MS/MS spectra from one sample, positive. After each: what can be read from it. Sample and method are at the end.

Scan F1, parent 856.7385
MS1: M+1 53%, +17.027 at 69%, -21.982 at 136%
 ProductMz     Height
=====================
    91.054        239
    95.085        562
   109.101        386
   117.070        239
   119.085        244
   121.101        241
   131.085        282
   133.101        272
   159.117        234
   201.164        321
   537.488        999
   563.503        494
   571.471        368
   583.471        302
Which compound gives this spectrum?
Ion formula C54H98NO6+; adduct and structure open. Confidence 0.99. RT = 1236 s Energy setting: 30.

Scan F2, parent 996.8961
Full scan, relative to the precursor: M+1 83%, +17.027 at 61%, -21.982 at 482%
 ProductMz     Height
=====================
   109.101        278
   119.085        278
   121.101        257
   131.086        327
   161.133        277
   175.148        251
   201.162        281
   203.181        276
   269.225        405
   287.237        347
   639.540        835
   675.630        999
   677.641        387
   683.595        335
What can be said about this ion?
Ion formula C64H118NO6+; adduct and structure open. Class: Glycerolipids. Confidence 1.00. RT = 1294 s Energy setting: 30.

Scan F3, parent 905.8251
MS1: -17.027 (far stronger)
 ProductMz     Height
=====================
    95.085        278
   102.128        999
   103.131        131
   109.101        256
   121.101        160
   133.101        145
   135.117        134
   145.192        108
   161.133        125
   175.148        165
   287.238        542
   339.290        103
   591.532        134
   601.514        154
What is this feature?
Ion formula C56H109N2O6+; adduct and structure open. This ion alone may not settle the call. Confidence 0.91. RT = 1235 s Energy setting: 30.

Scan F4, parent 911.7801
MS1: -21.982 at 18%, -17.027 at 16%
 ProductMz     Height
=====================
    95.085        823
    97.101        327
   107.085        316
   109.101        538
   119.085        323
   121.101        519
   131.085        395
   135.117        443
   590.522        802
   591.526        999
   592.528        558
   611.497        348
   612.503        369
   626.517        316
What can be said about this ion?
Ion formula C57H103N2O6+; adduct and structure open. This ion alone may not settle the call. Confidence 0.98. RT = 1239 s Energy setting: 30.

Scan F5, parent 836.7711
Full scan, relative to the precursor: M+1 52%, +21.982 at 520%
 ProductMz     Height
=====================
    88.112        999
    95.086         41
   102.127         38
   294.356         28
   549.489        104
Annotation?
Ion formula C52H102NO6+; adduct and structure open. Confidence 0.99. RT = 1222 s Energy setting: 30.

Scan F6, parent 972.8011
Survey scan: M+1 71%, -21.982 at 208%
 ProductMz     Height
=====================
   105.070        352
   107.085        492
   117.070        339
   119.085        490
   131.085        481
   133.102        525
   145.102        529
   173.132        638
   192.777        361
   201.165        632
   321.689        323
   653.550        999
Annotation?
Tentative composition C63H106NO6+. RT = 1235 s Energy setting: 30.

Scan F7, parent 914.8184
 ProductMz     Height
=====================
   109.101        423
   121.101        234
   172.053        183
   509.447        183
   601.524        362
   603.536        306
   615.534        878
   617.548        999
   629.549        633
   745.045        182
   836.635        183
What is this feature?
Tentative composition C58H108NO6+. RT = 1295 s Energy setting: 30.

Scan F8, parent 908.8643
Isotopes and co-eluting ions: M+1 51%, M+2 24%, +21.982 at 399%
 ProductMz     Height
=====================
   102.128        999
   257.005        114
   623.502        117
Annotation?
Ion formula C57H114NO6+; adduct and structure open. Confidence 1.00. RT = 1269 s Energy setting: 30.

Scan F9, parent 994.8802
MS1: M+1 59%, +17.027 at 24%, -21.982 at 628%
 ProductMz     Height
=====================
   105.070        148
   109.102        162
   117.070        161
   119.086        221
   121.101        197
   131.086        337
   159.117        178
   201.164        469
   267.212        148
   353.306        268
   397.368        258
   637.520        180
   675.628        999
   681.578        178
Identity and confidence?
Ion formula C64H116NO6+; adduct and structure open. Confidence 1.00. RT = 1287 s Energy setting: 30.

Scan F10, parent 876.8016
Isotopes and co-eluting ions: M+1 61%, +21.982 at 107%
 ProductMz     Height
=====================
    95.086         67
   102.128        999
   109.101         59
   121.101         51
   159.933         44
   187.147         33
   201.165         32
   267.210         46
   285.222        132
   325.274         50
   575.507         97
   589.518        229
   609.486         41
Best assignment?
Ion formula C55H106NO6+; adduct and structure open. Class: Glycerolipids. Confidence 0.96. RT = 1234 s Energy setting: 30.

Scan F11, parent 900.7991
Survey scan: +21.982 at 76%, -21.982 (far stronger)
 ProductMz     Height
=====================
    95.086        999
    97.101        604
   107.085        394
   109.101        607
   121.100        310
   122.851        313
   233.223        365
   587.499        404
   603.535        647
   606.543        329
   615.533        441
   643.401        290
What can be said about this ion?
Ion formula C55H107NNaO6+; adduct and structure open. This ion alone may not settle the call. Confidence 0.97. RT = 1279 s Energy setting: 30.

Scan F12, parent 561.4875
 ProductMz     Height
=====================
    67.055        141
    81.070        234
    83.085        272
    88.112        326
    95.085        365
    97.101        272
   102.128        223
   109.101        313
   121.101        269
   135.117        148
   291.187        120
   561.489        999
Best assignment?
Ion formula C36H65O4+; adduct and structure open. Confidence 0.99. RT = 1250 s Energy setting: 30.

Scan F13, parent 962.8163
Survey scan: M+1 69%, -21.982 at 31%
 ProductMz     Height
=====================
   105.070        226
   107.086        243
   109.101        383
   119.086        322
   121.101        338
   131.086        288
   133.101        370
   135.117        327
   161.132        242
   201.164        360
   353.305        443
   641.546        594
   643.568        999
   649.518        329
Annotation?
Ion formula C62H108NO6+; adduct and structure open. Class: Glycerolipids. Confidence 0.99. RT = 1252 s Energy setting: 30.

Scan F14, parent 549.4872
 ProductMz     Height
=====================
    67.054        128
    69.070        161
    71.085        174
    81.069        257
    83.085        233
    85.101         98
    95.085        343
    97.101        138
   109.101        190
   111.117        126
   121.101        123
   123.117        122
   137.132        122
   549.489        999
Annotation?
Likely formula C35H66O5 ([M+H-H2O]+, ion C35H65O4+). Class: Glycerolipids. Confidence 0.94. RT = 1255 s Energy setting: 30.

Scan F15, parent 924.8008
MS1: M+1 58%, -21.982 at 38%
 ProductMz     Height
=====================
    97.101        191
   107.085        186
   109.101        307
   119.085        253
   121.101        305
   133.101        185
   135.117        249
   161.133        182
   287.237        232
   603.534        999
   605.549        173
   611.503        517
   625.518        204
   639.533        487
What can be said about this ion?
Level 3: TG 56:6 | C59H102O6 | [M+NH4]+. RT = 1254 s Energy setting: 30.

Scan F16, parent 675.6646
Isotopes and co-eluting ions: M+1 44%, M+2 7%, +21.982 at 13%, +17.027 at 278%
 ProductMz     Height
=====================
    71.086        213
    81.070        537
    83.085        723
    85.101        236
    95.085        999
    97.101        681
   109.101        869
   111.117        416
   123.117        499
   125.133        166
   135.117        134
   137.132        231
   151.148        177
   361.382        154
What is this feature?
Tentative composition C45H87O3+. This ion alone may not settle the call. Confidence 0.59. RT = 1226 s Energy setting: 30.

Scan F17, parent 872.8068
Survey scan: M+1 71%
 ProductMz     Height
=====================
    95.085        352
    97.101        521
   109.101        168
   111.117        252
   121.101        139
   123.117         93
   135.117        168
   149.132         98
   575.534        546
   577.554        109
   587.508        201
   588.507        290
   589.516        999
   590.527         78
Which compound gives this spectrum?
Likely formula C56H102O5 ([M+NH4]+, ion C56H106NO5+). Class: Glycerolipids. Confidence 0.97. RT = 1282 s Energy setting: 30.

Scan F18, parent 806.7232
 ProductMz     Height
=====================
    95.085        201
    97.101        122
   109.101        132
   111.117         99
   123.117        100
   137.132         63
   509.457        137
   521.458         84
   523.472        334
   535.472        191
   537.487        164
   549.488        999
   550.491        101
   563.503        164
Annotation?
Likely formula C50H92O6 ([M+NH4]+, ion C50H96NO6+). Class: Glycerolipids. Confidence 1.00. RT = 1243 s Energy setting: 30.

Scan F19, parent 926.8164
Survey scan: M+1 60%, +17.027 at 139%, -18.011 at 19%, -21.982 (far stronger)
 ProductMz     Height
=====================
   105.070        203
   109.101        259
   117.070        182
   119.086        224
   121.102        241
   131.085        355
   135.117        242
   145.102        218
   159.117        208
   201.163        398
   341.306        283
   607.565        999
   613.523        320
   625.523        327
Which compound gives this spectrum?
Likely formula C59H104O6 ([M+NH4]+, ion C59H108NO6+). Class: Glycerolipids. Confidence 0.96. RT = 1271 s Energy setting: 30.

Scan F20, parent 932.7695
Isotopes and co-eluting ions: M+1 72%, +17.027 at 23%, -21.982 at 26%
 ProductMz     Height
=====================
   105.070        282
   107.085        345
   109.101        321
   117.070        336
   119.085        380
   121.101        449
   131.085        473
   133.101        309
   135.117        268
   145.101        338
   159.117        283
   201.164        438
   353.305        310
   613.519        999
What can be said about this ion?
Tentative composition C60H102NO6+. RT = 1228 s Energy setting: 30.

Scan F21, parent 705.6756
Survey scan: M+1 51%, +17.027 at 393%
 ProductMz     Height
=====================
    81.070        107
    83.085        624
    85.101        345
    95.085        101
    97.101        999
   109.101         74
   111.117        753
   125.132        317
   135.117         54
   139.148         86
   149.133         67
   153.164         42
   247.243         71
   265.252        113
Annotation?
Tentative composition C46H89O4+. Confidence 0.59. RT = 1244 s Energy setting: 30.

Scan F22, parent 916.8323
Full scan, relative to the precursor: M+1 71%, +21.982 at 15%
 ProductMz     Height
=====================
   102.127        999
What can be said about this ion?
Ion formula C58H110NO6+; adduct and structure open. Class: Glycerolipids. Confidence 0.90. RT = 1243 s Energy setting: 30.

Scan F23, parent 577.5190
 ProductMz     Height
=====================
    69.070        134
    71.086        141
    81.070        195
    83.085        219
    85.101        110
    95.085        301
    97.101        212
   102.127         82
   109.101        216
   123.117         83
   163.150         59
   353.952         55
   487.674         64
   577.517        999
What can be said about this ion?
Ion formula C37H69O4+; adduct and structure open. Class: Glycerolipids. Confidence 0.99. RT = 1269 s Energy setting: 30.

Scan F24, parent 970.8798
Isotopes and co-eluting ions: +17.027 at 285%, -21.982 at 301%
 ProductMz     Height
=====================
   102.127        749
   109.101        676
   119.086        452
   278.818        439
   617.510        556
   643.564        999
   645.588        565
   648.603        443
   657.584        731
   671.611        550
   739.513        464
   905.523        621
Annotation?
Ion formula C62H116NO6+; adduct and structure open. Class: Glycerolipids. Confidence 1.00. RT = 1283 s Energy setting: 30.

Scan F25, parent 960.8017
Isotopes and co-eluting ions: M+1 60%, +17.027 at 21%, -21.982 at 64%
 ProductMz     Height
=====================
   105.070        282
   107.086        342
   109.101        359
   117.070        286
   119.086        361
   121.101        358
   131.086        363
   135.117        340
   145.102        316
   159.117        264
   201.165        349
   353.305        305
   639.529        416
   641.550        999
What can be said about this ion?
Likely formula C62H102O6 ([M+NH4]+, ion C62H106NO6+). Class: Glycerolipids. Confidence 1.00. RT = 1240 s Energy setting: 30.

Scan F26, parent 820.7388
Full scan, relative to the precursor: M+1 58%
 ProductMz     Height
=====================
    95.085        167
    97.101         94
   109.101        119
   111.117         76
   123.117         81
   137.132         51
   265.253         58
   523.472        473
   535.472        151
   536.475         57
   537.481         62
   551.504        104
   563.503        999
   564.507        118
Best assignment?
Tentative composition C51H98NO6+. RT = 1251 s Energy setting: 30.

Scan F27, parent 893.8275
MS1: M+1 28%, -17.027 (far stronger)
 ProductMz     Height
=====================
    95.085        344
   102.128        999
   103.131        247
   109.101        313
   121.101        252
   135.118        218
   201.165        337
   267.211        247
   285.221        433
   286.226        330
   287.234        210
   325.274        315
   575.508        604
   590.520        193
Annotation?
Ion formula C55H109N2O6+; adduct and structure open. This ion alone may not settle the call. Confidence 0.97. RT = 1238 s Energy setting: 30.

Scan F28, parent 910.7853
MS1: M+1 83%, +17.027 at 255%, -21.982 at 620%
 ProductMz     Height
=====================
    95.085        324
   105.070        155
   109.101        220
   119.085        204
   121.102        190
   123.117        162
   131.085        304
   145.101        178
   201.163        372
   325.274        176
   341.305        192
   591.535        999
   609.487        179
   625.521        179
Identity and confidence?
Likely formula C58H100O6 ([M+NH4]+, ion C58H104NO6+). Class: Glycerolipids. Confidence 1.00. RT = 1257 s Energy setting: 30.

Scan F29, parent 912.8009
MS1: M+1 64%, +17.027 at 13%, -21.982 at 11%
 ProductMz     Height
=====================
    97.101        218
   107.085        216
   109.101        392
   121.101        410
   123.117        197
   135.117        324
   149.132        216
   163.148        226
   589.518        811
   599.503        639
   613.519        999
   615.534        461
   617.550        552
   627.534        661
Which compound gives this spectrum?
Ion formula C58H106NO6+; adduct and structure open. Class: Glycerolipids. Confidence 0.99. RT = 1257 s Energy setting: 30.

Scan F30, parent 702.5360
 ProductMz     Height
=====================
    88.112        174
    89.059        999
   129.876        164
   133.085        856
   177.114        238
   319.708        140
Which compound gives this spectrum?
Ion formula C35H76NO12+; adduct and structure open. Class: Organooxygen compounds. Confidence 0.98. RT = 1244 s Energy setting: 30.

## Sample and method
MS platform: Thermo Orbitrap ID-X Tribrid
Method: positive mode lipidomics, C18
Run type: pooled QC
Sample: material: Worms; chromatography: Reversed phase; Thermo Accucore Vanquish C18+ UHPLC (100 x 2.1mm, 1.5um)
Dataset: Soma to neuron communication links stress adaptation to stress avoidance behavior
